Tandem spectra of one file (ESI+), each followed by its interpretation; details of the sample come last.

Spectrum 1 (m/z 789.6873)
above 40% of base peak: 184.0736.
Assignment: sphingomyelin; SM 40:0;O2; C45H93N2O6P; [M+H]+. Only the total of carbons and double bonds is known.
Peak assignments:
  184.0736 C5H15NO4P+

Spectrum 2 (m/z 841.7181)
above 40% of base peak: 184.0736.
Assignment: Fragments are those of a sphingomyelin. Mass fits SM 44:2;O2, C49H97N2O6P, as [M+H]+.
Peak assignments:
  184.0736 C5H15NO4P+

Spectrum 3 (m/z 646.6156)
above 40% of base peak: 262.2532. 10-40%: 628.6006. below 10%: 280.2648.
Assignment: Ion C42H80NO3+, likely [M+H]+ of C42H79NO3; structure open. Likely class: Fatty Acyls. Confidence 0.98.
Peak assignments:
  262.2532 C18H32N+
  280.2648 C18H34NO+

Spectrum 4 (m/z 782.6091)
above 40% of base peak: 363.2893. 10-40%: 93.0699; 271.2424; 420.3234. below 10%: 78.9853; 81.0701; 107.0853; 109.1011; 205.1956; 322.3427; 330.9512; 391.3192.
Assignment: Ion formula C45H85NO7P+; adduct and structure open. Confidence 0.99.
Peak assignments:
  81.0701 C6H9+
  93.0699 C7H9+
  107.0853 C8H11+
  109.1011 C8H13+
  205.1956 C15H25+
  271.2424 C20H31+
  363.2893 C23H39O3+
  420.3234 C22H47NO4P+

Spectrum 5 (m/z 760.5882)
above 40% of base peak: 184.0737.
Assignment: Fragments are those of a phosphatidylcholine. Mass fits PC 34:1, C42H82NO8P, as [M+H]+.
Peak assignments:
  184.0737 C5H15NO4P+

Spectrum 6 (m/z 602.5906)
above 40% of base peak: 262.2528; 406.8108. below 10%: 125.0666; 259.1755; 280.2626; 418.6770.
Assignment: No annotation.

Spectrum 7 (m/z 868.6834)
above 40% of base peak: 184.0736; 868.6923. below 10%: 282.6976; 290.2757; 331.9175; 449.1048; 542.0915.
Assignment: Level 3: PC 42:3 | C50H94NO8P | [M+H]+.
Peak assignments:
  184.0736 C5H15NO4P+

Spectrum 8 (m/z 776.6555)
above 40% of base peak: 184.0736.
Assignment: Level 3: PC O-36:0 | C44H90NO7P | [M+H]+. Only the total of carbons and double bonds is known.
Peak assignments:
  184.0736 C5H15NO4P+

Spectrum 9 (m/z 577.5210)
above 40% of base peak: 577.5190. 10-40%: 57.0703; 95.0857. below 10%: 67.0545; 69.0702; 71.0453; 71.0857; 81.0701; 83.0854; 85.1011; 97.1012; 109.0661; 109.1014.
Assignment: Ion formula C37H69O4+; adduct and structure open. Likely class: Glycerolipids. Confidence 1.00.
Peak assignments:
  57.0703 C4H9+
  67.0545 C5H7+
  69.0702 C5H9+
  71.0857 C5H11+
  81.0701 C6H9+
  83.0854 C6H11+
  85.1011 C6H13+
  95.0857 C7H11+
  97.1012 C7H13+
  109.1014 C8H13+
  577.5190 C37H69O4+ precursor

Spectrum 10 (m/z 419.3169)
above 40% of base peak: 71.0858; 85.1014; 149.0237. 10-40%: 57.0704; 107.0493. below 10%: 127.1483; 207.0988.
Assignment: Precursor ion composition C26H43O4+; no structure assigned.
Peak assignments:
  57.0704 C4H9+
  71.0858 C5H11+
  85.1014 C6H13+
  107.0493 C7H7O+
  127.1483 C9H19+
  149.0237 C8H5O3+

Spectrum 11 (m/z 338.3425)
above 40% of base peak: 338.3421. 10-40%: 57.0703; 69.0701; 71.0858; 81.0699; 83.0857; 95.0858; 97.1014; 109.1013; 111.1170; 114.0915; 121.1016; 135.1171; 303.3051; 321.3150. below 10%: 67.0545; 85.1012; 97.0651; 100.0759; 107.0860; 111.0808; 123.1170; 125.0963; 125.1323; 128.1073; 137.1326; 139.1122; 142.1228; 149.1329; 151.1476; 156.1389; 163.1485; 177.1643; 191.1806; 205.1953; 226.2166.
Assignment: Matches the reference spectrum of FA 22:1 amide: C22H43NO, ion [M+H]+.
Peak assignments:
  57.0703 C4H9+
  67.0545 C5H7+
  69.0701 C5H9+
  71.0858 C5H11+
  81.0699 C6H9+
  83.0857 C6H11+
  85.1012 C6H13+
  95.0858 C7H11+
  97.0651 C6H9O+
  97.1014 C7H13+
  100.0759 C5H10NO+
  107.0860 C8H11+
  109.1013 C8H13+
  111.0808 C7H11O+
  111.1170 C8H15+
  114.0915 C6H12NO+
  121.1016 C9H13+
  123.1170 C9H15+
  125.0963 C8H13O+
  125.1323 C9H17+
  128.1073 C7H14NO+
  135.1171 C10H15+
  137.1326 C10H17+
  139.1122 C9H15O+
  142.1228 C8H16NO+
  149.1329 C11H17+
  156.1389 C9H18NO+
  163.1485 C12H19+
  177.1643 C13H21+
  226.2166 C14H28NO+
  303.3051 C22H39+ (loss of H2O + NH3)
  321.3150 C22H41O+ (loss of NH3)
  338.3421 C22H44NO+ precursor

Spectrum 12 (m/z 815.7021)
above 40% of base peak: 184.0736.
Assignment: [M+H]+ of SM 42:1;O2, C47H95N2O6P (rule-based lipid annotation).
Peak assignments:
  184.0736 C5H15NO4P+

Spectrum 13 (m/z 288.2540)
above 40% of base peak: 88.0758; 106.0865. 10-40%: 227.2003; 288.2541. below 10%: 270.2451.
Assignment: C16H33NO3, seen as [M+H]+. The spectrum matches Lauryl diethanolamide, CCCCCCCCCCCC(=O)N(CCO)CCO (MSI level 2). Branching and double-bond position are not determined by this spectrum. Belongs to Fatty Acyls.
Peak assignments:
  88.0758 C4H10NO+
  106.0865 C4H12NO2+
  227.2003 C14H27O2+ (loss of C2H7NO)
  288.2541 C16H34NO3+ precursor

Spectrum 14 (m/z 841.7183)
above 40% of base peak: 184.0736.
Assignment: Lipid: SM 44:2;O2 (C49H97N2O6P, [M+H]+). Sum composition; the individual chains are not resolved.
Peak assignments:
  184.0736 C5H15NO4P+

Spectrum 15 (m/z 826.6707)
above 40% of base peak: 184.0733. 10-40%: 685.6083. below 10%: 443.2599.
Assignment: ether phosphatidylcholine; PC O-40:3; C48H92NO7P; [M+H]+. Sum composition; the individual chains are not resolved.
Peak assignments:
  184.0733 C5H15NO4P+

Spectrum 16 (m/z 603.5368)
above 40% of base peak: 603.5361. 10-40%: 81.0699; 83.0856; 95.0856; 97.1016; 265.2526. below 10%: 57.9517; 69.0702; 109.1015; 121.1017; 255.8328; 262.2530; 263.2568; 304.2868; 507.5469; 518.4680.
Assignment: Ion C39H71O4+, likely [M+H-H2O]+ of C39H72O5; structure open. Likely class: Glycerolipids. Confidence 0.94.
Peak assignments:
  69.0702 C5H9+
  81.0699 C6H9+
  83.0856 C6H11+
  95.0856 C7H11+
  97.1016 C7H13+
  109.1015 C8H13+
  121.1017 C9H13+
  265.2526 C18H33O+
  518.4680 C34H62O3+•
  603.5361 C39H71O4+ precursor

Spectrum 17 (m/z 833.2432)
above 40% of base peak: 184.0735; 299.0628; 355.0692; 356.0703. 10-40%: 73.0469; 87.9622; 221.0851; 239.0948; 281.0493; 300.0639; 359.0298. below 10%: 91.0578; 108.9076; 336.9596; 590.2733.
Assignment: No confident match or formula.

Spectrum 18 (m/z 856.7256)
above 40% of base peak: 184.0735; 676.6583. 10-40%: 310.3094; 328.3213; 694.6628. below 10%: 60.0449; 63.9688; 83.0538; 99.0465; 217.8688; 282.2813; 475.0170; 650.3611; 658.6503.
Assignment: No confident match or formula.

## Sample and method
Organism: Homo sapiens
Instrument: Thermo Q Exactive Orbitrap
Preparation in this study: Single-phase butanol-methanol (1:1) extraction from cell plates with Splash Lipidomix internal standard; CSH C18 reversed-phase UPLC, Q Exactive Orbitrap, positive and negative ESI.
Sample: extract: butanol-methanol (1:1); strain: LNCaP AI; method: positive polarity, reversed-phase C18; material: LNCaP AI cells; chromatography: Reversed phase; Acquity CSH C18 (100 x 2.1mm, 1.7um)
Study: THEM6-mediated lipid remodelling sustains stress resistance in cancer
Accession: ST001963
